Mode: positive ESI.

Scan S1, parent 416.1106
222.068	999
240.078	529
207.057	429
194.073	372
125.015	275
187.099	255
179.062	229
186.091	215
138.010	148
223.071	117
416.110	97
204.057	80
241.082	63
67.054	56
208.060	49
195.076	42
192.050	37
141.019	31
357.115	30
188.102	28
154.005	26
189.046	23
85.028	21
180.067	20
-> Likely formula C18H22ClNO8 ([M+H]+, ion C18H23ClNO8+). Class: Organooxygen compounds. tR 4.0 min.
Assigned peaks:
67.054 = C5H7+
125.015 = C7H6Cl+
138.010 = C7H5ClN+
179.062 = C11H12Cl+
186.091 = C12H12NO+
187.099 = C12H13NO+•
194.073 = C11H13ClN+
204.057 = C12H11ClN+
207.057 = C12H12ClO+
222.068 = C12H13ClNO+ (C6H10O7 lost)
240.078 = C12H15ClNO2+ (C6H8O6 lost)
416.110 = C18H23ClNO8+ (precursor)
Candidates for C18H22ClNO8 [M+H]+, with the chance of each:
O=C(O)C1OC(ONC2(c3ccccc3Cl)CCCCC2=O)C(O)C(O)C1O (in silico): 0.22
none of these: 0.78

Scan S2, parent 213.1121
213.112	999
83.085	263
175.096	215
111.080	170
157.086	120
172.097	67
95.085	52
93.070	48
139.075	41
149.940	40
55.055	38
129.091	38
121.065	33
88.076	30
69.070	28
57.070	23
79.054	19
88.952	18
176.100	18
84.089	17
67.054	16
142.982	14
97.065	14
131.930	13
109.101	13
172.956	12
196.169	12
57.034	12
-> The ion is C11H17O4+. tR 3.9 min.
Assigned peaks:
55.055 = C4H7+ (C7H10O4 lost)
57.034 = C3H5O+ (C8H12O3 lost)
57.070 = C4H9+ (C7H8O4 lost)
67.054 = C5H7+ (C6H10O4 lost)
69.070 = C5H9+ (C6H8O4 lost)
79.054 = C6H7+ (C5H10O4 lost)
83.085 = C6H11+ (C5H6O4 lost)
93.070 = C7H9+ (C4H8O4 lost)
95.085 = C7H11+ (C4H6O4 lost)
97.065 = C6H9O+ (C5H8O3 lost)
109.101 = C8H13+ (C3H4O4 lost)
111.080 = C7H11O+ (C4H6O3 lost)
121.065 = C8H9O+ (C3H8O3 lost)
129.091 = C7H13O2+ (C4H4O2 lost)
139.075 = C8H11O2+ (C3H6O2 lost)
157.086 = C8H13O3+ (C3H4O lost)
175.096 = C8H15O4+ (C3H2 lost)
213.112 = C11H17O4+ (precursor)
Candidates, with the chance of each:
8-oxo-8-prop-2-ynoxyoctanoic acid, C#CCOC(=O)CCCCCCC(=O)O as [M+H]+: 0.26
8-(oxiran-2-ylmethoxy)-8-oxooctanoic acid, O=C(O)CCCCCCC(=O)OCC1CO1 as [M+H-H2O]+: 0.12
none of these: 0.62

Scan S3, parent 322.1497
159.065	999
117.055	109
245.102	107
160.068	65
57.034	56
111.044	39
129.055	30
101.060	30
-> The ion is C13H24NO8+. Class: Carboxylic acids and derivatives. Another ion of the same compound would help confirm this. tR 4.1 min.
Assigned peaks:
57.034 = C3H5O+
117.055 = C5H9O3+
159.065 = C7H11O4+ (C6H13NO4 lost)
245.102 = C11H17O6+ (C2H7NO2 lost)

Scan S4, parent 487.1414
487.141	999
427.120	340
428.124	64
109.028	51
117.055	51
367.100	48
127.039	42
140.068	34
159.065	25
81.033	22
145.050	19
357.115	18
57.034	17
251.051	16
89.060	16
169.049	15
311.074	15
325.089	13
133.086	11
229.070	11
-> Likely formula C19H28O13 ([M+Na]+, ion C19H28NaO13+). tR 4.4 min.
Assigned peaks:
57.034 = C3H5O+
81.033 = C5H5O+
89.060 = C4H9O2+
109.028 = C6H5O2+
117.055 = C5H9O3+
127.039 = C6H7O3+
145.050 = C6H9O4+
159.065 = C7H11O4+
169.049 = C8H9O4+
311.074 = C12H16NaO8+ (C7H12O5 lost)
357.115 = C14H22NaO9+ (C5H6O4 lost)
367.100 = C15H20NaO9+ (C4H8O4 lost)
427.120 = C17H24NaO11+ (C2H4O2 lost)
487.141 = C19H28NaO13+ (precursor)

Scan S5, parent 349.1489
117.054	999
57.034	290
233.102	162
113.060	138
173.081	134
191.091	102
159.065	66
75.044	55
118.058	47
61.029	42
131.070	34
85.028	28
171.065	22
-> Ion formula probably C15H25O9+. tR 4.1 min.
Assigned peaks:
57.034 = C3H5O+
61.029 = C2H5O2+
75.044 = C3H7O2+
113.060 = C6H9O2+
117.054 = C5H9O3+
159.065 = C7H11O4+ (C8H14O5 lost)
173.081 = C8H13O4+ (C7H12O5 lost)
191.091 = C8H15O5+ (C7H10O4 lost)
233.102 = C10H17O6+ (C5H8O3 lost)

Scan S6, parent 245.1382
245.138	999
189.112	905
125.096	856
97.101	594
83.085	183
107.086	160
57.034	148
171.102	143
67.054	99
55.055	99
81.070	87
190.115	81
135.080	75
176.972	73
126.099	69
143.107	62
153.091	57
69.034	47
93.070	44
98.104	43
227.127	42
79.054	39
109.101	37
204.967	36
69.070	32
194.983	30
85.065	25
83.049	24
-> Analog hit: Diethyl 2-methyl-3-oxosuccinate | CCOC(=O)C(=O)C(C)C(=O)OCC | [M+H]+ | delta +42.0470 | +C3H6. That gives C12H20O5 ([M+H]+). The link is tentative. tR 4.4 min.
Assigned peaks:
55.055 = C4H7+ (C8H14O5 lost)
57.034 = C3H5O+ (C9H16O4 lost)
67.054 = C5H7+ (C7H14O5 lost)
69.034 = C4H5O+ (C8H16O4 lost)
69.070 = C5H9+ (C7H12O5 lost)
79.054 = C6H7+ (C6H14O5 lost)
81.070 = C6H9+ (C6H12O5 lost)
83.085 = C6H11+ (C6H10O5 lost)
93.070 = C7H9+ (C5H12O5 lost)
97.101 = C7H13+ (C5H8O5 lost)
107.086 = C8H11+ (C4H10O5 lost)
109.101 = C8H13+ (C4H8O5 lost)
125.096 = C8H13O+ (C4H8O4 lost)
135.080 = C9H11O+ (C3H10O4 lost)
153.091 = C9H13O2+ (C3H8O3 lost)
171.102 = C9H15O3+ (C3H6O2 lost)
189.112 = C9H17O4+ (C3H4O lost)
245.138 = C12H21O5+ (precursor)

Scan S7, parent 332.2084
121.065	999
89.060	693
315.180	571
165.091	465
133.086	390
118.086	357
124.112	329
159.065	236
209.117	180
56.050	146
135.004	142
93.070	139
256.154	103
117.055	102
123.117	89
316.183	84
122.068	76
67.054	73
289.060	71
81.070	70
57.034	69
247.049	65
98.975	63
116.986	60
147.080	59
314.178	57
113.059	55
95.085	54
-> The ion is C16H30NO6+. tR 4.4 min.
Assigned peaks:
57.034 = C3H5O+
67.054 = C5H7+
81.070 = C6H9+
89.060 = C4H9O2+
93.070 = C7H9+
95.085 = C7H11+
113.059 = C6H9O2+
117.055 = C5H9O3+
121.065 = C8H9O+
123.117 = C9H15+
133.086 = C6H13O3+ (C10H17NO3 lost)
147.080 = C10H11O+ (C6H19NO5 lost)
159.065 = C7H11O4+ (C9H19NO2 lost)
165.091 = C10H13O2+ (C6H17NO4 lost)
256.154 = C13H22NO4+ (C3H8O2 lost)
315.180 = C16H27O6+ (NH3 lost)

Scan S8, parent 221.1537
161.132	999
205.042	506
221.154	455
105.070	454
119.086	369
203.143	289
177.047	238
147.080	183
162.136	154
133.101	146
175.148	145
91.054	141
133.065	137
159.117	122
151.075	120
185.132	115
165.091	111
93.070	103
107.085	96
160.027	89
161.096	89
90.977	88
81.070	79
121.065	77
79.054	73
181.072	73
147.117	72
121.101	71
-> The ion is C14H21O2+. tR 4.1 min.
Assigned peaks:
79.054 = C6H7+ (C8H14O2 lost)
81.070 = C6H9+ (C8H12O2 lost)
91.054 = C7H7+ (C7H14O2 lost)
93.070 = C7H9+ (C7H12O2 lost)
105.070 = C8H9+ (C6H12O2 lost)
107.085 = C8H11+ (C6H10O2 lost)
119.086 = C9H11+ (C5H10O2 lost)
121.065 = C8H9O+ (C6H12O lost)
121.101 = C9H13+ (C5H8O2 lost)
133.065 = C9H9O+ (C5H12O lost)
133.101 = C10H13+ (C4H8O2 lost)
147.080 = C10H11O+ (C4H10O lost)
147.117 = C11H15+ (C3H6O2 lost)
151.075 = C9H11O2+ (C5H10 lost)
159.117 = C12H15+ (C2H6O2 lost)
161.096 = C11H13O+ (C3H8O lost)
161.132 = C12H17+ (C2H4O2 lost)
165.091 = C10H13O2+ (C4H8 lost)
175.148 = C13H19+ (CH2O2 lost)
185.132 = C14H17+ (2 H2O lost)
203.143 = C14H19O+ (H2O lost)
221.154 = C14H21O2+ (precursor)

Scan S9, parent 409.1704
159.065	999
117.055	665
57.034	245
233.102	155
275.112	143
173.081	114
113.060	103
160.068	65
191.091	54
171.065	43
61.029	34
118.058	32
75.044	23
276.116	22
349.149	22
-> The ion is C17H29O11+. Class: Glycerolipids. tR 4.1 min.
Assigned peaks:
57.034 = C3H5O+
113.060 = C6H9O2+
117.055 = C5H9O3+
159.065 = C7H11O4+
171.065 = C8H11O4+
173.081 = C8H13O4+
191.091 = C8H15O5+
233.102 = C10H17O6+ (C7H12O5 lost)
275.112 = C12H19O7+ (C5H10O4 lost)

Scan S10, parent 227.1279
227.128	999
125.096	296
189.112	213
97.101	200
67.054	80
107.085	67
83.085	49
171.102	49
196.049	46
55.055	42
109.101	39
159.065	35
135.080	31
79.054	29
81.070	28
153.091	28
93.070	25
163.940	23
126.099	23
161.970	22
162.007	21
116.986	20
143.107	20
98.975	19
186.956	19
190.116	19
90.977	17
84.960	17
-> The ion is C12H19O4+. tR 4.3 min.
Assigned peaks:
55.055 = C4H7+ (C8H12O4 lost)
67.054 = C5H7+ (C7H12O4 lost)
79.054 = C6H7+ (C6H12O4 lost)
81.070 = C6H9+ (C6H10O4 lost)
83.085 = C6H11+ (C6H8O4 lost)
93.070 = C7H9+ (C5H10O4 lost)
97.101 = C7H13+ (C5H6O4 lost)
107.085 = C8H11+ (C4H8O4 lost)
109.101 = C8H13+ (C4H6O4 lost)
125.096 = C8H13O+ (C4H6O3 lost)
135.080 = C9H11O+ (C3H8O3 lost)
143.107 = C8H15O2+ (C4H4O2 lost)
153.091 = C9H13O2+ (C3H6O2 lost)
159.065 = C7H11O4+ (C5H8 lost)
171.102 = C9H15O3+ (C3H4O lost)
189.112 = C9H17O4+ (C3H2 lost)
227.128 = C12H19O4+ (precursor)

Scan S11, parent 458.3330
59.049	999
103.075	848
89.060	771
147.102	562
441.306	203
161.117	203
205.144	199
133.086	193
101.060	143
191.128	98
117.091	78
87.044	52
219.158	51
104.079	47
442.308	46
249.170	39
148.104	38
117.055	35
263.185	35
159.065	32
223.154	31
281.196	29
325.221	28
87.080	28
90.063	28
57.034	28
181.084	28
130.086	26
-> Likely formula C21H44O9 ([M+NH4]+, ion C21H48NO9+). Class: Organooxygen compounds. tR 4.3 min.
Assigned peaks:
59.049 = C3H7O+
87.044 = C4H7O2+
89.060 = C4H9O2+
101.060 = C5H9O2+
103.075 = C5H11O2+
117.091 = C6H13O2+
133.086 = C6H13O3+
147.102 = C7H15O3+
161.117 = C8H17O3+
191.128 = C9H19O4+
205.144 = C10H21O4+
219.158 = C11H23O4+
441.306 = C21H45O9+ (NH3 lost)
Candidates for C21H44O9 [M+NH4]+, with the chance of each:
CCCCOCCOCCOCCOCCOCCOCCOCCOCCOC: 0.17
none of these: 0.83

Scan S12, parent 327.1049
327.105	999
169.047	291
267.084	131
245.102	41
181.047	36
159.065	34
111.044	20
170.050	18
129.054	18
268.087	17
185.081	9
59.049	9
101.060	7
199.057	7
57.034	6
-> Likely formula C13H20O8 ([M+Na]+, ion C13H20NaO8+). Class: Carboxylic acids and derivatives. tR 4.1 min.
Assigned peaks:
111.044 = C6H7O2+
129.054 = C6H9O3+ (C7H11NaO5 lost)
159.065 = C7H11O4+ (C6H9NaO4 lost)
169.047 = C6H10NaO4+ (C7H10O4 lost)
181.047 = C7H10NaO4+ (C6H10O4 lost)
245.102 = C11H17O6+ (C2H3NaO2 lost)
267.084 = C11H16NaO6+ (C2H4O2 lost)
327.105 = C13H20NaO8+ (precursor)
Candidates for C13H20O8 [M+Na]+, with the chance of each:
CC(=O)OCC(COC(=O)CCCCC(=O)O)OC(C)=O (in silico): 0.08
CC(=O)OCC(COC(C)=O)OC(=O)CCCCC(=O)O (in silico): 0.07
none of these: 0.85

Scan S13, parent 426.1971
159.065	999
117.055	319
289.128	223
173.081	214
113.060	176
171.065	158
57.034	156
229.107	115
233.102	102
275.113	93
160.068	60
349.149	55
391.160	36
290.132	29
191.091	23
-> Likely formula C17H28O11 ([M+NH4]+, ion C17H32NO11+). tR 4.2 min.
Assigned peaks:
57.034 = C3H5O+
113.060 = C6H9O2+
117.055 = C5H9O3+
159.065 = C7H11O4+
171.065 = C8H11O4+
173.081 = C8H13O4+
229.107 = C11H17O5+ (C6H15NO6 lost)
233.102 = C10H17O6+ (C7H15NO5 lost)
275.113 = C12H19O7+ (C5H13NO4 lost)
289.128 = C13H21O7+ (C4H11NO4 lost)
349.149 = C15H25O9+ (C2H7NO2 lost)

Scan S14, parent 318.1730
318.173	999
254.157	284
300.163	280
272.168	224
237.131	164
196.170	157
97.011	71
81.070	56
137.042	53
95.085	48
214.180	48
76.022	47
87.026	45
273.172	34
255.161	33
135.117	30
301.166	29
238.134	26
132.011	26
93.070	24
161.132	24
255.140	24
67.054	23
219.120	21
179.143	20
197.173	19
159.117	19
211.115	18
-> Likely formula C15H27NO4S ([M+H]+, ion C15H28NO4S+). Class: Carboxylic acids and derivatives. tR 4.4 min.
Assigned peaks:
67.054 = C5H7+
76.022 = C2H6NS+
81.070 = C6H9+
87.026 = C4H7S+
93.070 = C7H9+
95.085 = C7H11+
97.011 = C5H5S+
132.011 = C4H6NO2S+ (C11H22O2 lost)
135.117 = C10H15+ (C5H13NO4S lost)
137.042 = C8H9S+ (C7H19NO4 lost)
159.117 = C12H15+ (C3H13NO4S lost)
161.132 = C12H17+ (C3H11NO4S lost)
179.143 = C12H19O+ (C3H9NO3S lost)
196.170 = C12H22NO+ (C3H6O3S lost)
211.115 = C12H19OS+ (C3H9NO3 lost)
214.180 = C12H24NO2+ (C3H4O2S lost)
219.120 = C14H19S+ (CH9NO4 lost)
237.131 = C14H21OS+ (CH7NO3 lost)
254.157 = C14H24NOS+ (CH2O2 + H2O lost)
255.140 = C14H23O2S+ (CH5NO2 lost)
272.168 = C14H26NO2S+ (CH2O2 lost)
300.163 = C15H26NO3S+ (H2O lost)
318.173 = C15H28NO4S+ (precursor)
Candidates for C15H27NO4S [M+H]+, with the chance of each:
O=C(O)CCCCCCCCCCC1NC(C(=O)O)CS1 (in silico): 0.15
O=C(O)CCCCCCCCC=CCNC(CS)C(=O)O (in silico): 0.05
none of these: 0.80

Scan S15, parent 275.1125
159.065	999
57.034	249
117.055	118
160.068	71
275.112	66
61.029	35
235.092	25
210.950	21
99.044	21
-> The ion is C12H19O7+. Another ion of the same compound would help confirm this. tR 4.2 min.
Assigned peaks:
57.034 = C3H5O+
117.055 = C5H9O3+ (C7H10O4 lost)
159.065 = C7H11O4+ (C5H8O3 lost)
275.112 = C12H19O7+ (precursor)

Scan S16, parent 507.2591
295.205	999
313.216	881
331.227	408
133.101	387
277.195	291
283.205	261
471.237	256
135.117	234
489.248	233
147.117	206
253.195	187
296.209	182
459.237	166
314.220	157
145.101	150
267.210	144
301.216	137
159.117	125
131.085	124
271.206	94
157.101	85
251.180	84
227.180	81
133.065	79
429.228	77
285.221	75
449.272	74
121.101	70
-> The ion is C27H39O9+. Class: Steroids and steroid derivatives. tR 4.1 min.
Assigned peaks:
121.101 = C9H13+
131.085 = C10H11+
133.065 = C9H9O+
133.101 = C10H13+
135.117 = C10H15+
145.101 = C11H13+
147.117 = C11H15+
157.101 = C12H13+
159.117 = C12H15+
227.180 = C17H23+
251.180 = C19H23+
253.195 = C19H25+
267.210 = C20H27+
271.206 = C19H27O+
277.195 = C21H25+
283.205 = C20H27O+
285.221 = C20H29O+
295.205 = C21H27O+
301.216 = C20H29O2+
313.216 = C21H29O2+ (C6H10O7 lost)
331.227 = C21H31O3+ (C6H8O6 lost)
429.228 = C25H33O6+ (C2H6O3 lost)
459.237 = C26H35O7+ (CH4O2 lost)
471.237 = C27H35O7+ (2 H2O lost)
489.248 = C27H37O8+ (H2O lost)

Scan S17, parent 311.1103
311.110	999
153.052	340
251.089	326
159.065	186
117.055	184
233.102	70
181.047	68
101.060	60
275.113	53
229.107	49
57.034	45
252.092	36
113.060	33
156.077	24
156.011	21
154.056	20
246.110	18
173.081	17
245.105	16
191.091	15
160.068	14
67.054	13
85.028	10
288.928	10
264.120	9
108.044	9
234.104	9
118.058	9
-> Likely formula C13H20O7 ([M+Na]+, ion C13H20NaO7+). Another ion of the same compound would help confirm this. tR 4.4 min.
Assigned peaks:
57.034 = C3H5O+
101.060 = C5H9O2+
113.060 = C6H9O2+ (C7H11NaO5 lost)
117.055 = C5H9O3+ (C8H11NaO4 lost)
153.052 = C6H10NaO3+ (C7H10O4 lost)
159.065 = C7H11O4+ (C6H9NaO3 lost)
173.081 = C8H13O4+ (C5H7NaO3 lost)
181.047 = C7H10NaO4+ (C6H10O3 lost)
191.091 = C8H15O5+ (C5H5NaO2 lost)
229.107 = C11H17O5+ (C2H3NaO2 lost)
233.102 = C10H17O6+ (C3H3NaO lost)
251.089 = C11H16NaO5+ (C2H4O2 lost)
275.113 = C12H19O7+ (CHNa lost)
311.110 = C13H20NaO7+ (precursor)

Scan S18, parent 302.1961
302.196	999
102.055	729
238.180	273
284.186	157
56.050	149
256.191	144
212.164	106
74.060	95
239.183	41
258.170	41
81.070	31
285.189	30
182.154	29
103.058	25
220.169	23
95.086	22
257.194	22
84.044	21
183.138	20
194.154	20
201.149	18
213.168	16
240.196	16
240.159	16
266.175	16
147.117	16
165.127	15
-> The ion is C15H28NO5+. tR 4.0 min.
Assigned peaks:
56.050 = C3H6N+
74.060 = C3H8NO+
81.070 = C6H9+
102.055 = C4H8NO2+
212.164 = C12H22NO2+ (C3H6O3 lost)
238.180 = C14H24NO2+ (CH2O2 + H2O lost)
256.191 = C14H26NO3+ (CH2O2 lost)
258.170 = C13H24NO4+ (C2H4O lost)
284.186 = C15H26NO4+ (H2O lost)
302.196 = C15H28NO5+ (precursor)

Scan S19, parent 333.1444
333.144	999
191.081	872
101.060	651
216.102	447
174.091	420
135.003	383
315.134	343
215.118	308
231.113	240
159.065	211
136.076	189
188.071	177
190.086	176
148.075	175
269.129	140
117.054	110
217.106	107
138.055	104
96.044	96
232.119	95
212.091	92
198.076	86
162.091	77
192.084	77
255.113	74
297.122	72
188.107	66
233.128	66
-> Likely formula C17H20N2O5 ([M+H]+, ion C17H21N2O5+). tR 4.1 min.
Assigned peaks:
96.044 = C5H6NO+
101.060 = C5H9O2+
117.054 = C5H9O3+
135.003 = C2H3N2O5+ (C15H18 lost)
136.076 = C8H10NO+ (C9H11NO4 lost)
138.055 = C7H8NO2+ (C10H13NO3 lost)
148.075 = C9H10NO+ (C8H11NO4 lost)
159.065 = C7H11O4+ (C10H10N2O lost)
162.091 = C10H12NO+ (C7H9NO4 lost)
174.091 = C11H12NO+ (C6H9NO4 lost)
188.071 = C11H10NO2+ (C6H11NO3 lost)
188.107 = C12H14NO+ (C5H7NO4 lost)
190.086 = C11H12NO2+ (C6H9NO3 lost)
191.081 = C10H11N2O2+ (C7H10O3 lost)
198.076 = C9H12NO4+ (C8H9NO lost)
212.091 = C10H14NO4+ (C7H7NO lost)
215.118 = C13H15N2O+ (C4H6O4 lost)
216.102 = C13H14NO2+ (C4H7NO3 lost)
231.113 = C13H15N2O2+ (C4H6O3 lost)
233.128 = C13H17N2O2+ (C4H4O3 lost)
255.113 = C15H15N2O2+ (C2H6O3 lost)
269.129 = C16H17N2O2+ (CH2O2 + H2O lost)
297.122 = C17H17N2O3+ (2 H2O lost)
315.134 = C17H19N2O4+ (H2O lost)
333.144 = C17H21N2O5+ (precursor)

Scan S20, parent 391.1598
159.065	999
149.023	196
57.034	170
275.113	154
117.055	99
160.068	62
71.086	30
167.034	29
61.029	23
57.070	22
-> Ion formula probably C17H27O10+. Another ion of the same compound would help confirm this. tR 4.1 min.
Assigned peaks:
57.034 = C3H5O+
117.055 = C5H9O3+
149.023 = C8H5O3+
159.065 = C7H11O4+
275.113 = C12H19O7+ (C5H8O3 lost)

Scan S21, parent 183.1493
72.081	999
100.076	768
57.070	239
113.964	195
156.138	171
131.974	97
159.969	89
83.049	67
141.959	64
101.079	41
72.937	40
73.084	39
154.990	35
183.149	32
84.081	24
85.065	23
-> The ion is C10H19N2O+. tR 4.1 min.
Assigned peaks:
57.070 = C4H9+ (C6H10N2O lost)
72.081 = C4H10N+ (C6H9NO lost)
83.049 = C5H7O+ (C5H12N2 lost)
100.076 = C5H10NO+ (C5H9N lost)
156.138 = C9H18NO+ (HCN lost)
183.149 = C10H19N2O+ (precursor)

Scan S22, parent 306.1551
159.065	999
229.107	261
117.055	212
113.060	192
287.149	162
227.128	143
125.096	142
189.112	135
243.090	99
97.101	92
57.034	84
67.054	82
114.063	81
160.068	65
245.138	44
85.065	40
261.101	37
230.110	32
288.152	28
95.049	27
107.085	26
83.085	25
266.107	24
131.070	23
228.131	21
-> Likely formula C13H20O7 ([M+NH4]+, ion C13H24NO7+). tR 4.3 min.
Assigned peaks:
57.034 = C3H5O+
67.054 = C5H7+
85.065 = C5H9O+
97.101 = C7H13+
113.060 = C6H9O2+ (C7H15NO5 lost)
117.055 = C5H9O3+ (C8H15NO4 lost)
125.096 = C8H13O+ (C5H11NO6 lost)
159.065 = C7H11O4+ (C6H13NO3 lost)
189.112 = C9H17O4+ (C4H7NO3 lost)
227.128 = C12H19O4+ (CH5NO3 lost)
229.107 = C11H17O5+ (C2H7NO2 lost)
245.138 = C12H21O5+ (CH3NO2 lost)

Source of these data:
Species: Baboon
MS platform: Q Exactive
Study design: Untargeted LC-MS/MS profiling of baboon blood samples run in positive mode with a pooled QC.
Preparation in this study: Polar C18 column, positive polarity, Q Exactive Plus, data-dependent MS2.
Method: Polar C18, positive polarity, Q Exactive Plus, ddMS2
Material: blood
Title: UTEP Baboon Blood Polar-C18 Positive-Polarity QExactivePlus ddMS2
